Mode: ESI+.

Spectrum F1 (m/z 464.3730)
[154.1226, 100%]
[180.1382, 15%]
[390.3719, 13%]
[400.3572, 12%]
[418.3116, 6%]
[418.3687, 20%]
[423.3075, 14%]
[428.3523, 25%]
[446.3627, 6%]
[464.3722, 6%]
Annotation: Ion formula C28H50NO4+; adduct and structure open. Elutes at 7.0 min.
Fragment ions: 154.1226: C9H16NO+; 180.1382: C11H18NO+; 400.3572: C27H46NO+ (loss of CH2O2 + H2O); 418.3687: C27H48NO2+ (loss of CH2O2); 428.3523: C28H46NO2+ (loss of 2 H2O); 446.3627: C28H48NO3+ (loss of H2O); 464.3722: precursor

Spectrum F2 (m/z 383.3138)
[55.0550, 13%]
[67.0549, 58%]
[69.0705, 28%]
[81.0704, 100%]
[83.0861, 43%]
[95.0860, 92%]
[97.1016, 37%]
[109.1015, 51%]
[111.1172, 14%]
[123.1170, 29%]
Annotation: Ion formula C23H43O4+; adduct and structure open. Elutes at 7.0 min.
Fragment ions: 55.0550: C4H7+; 67.0549: C5H7+; 69.0705: C5H9+; 81.0704: C6H9+; 83.0861: C6H11+; 95.0860: C7H11+; 97.1016: C7H13+; 109.1015: C8H13+; 111.1172: C8H15+; 123.1170: C9H15+

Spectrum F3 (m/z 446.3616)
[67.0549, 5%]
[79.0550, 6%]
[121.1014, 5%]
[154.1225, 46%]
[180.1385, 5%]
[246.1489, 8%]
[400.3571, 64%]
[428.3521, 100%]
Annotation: Ion formula C28H48NO3+; adduct and structure open. Elutes at 7.0 min.
Fragment ions: 67.0549: C5H7+; 79.0550: C6H7+; 121.1014: C9H13+; 154.1225: C9H16NO+; 180.1385: C11H18NO+; 246.1489: C15H20NO2+; 400.3571: C27H46NO+ (loss of CH2O2); 428.3521: C28H46NO2+ (loss of H2O)

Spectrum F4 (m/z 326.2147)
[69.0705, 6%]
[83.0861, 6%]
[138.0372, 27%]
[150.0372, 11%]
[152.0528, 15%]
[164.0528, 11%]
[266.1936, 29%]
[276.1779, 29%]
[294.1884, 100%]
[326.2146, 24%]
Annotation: Likely formula C18H31NO2S ([M+H]+, ion C18H32NO2S+). Class: Azoles. Elutes at 7.0 min.
Ranked candidates for C18H31NO2S [M+H]+: 14% CCCCCCCCCCCCCc1scnc1C(=O)OC (in silico); 86% none of these
Fragment ions: 69.0705: C5H9+; 83.0861: C6H11+; 138.0372: C7H8NS+; 150.0372: C8H8NS+; 152.0528: C8H10NS+; 164.0528: C9H10NS+; 266.1936: C16H28NS+ (loss of C2H4O2); 276.1779: C17H26NS+ (loss of CH6O2); 294.1884: C17H28NOS+ (loss of CH4O); 326.2146: precursor

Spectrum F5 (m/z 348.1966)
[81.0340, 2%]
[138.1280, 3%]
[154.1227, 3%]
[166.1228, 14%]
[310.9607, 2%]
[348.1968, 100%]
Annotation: Likely formula C18H31NO2S ([M+Na]+, ion C18H31NNaO2S+). Another ion of the same compound would help confirm this. Elutes at 7.0 min.
Fragment ions: 81.0340: C5H5O+; 138.1280: C9H16N+; 154.1227: C9H16NO+; 166.1228: C10H16NO+; 348.1968: precursor

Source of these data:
Species: Homo sapiens
MS platform: Q Exactive
Time: visit T3
Treatment: anti-inflammatory diet
Method: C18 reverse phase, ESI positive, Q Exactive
Clinical group: rheumatoid arthritis
Material: feces
Extract: methanol-water (1:1)
Dataset: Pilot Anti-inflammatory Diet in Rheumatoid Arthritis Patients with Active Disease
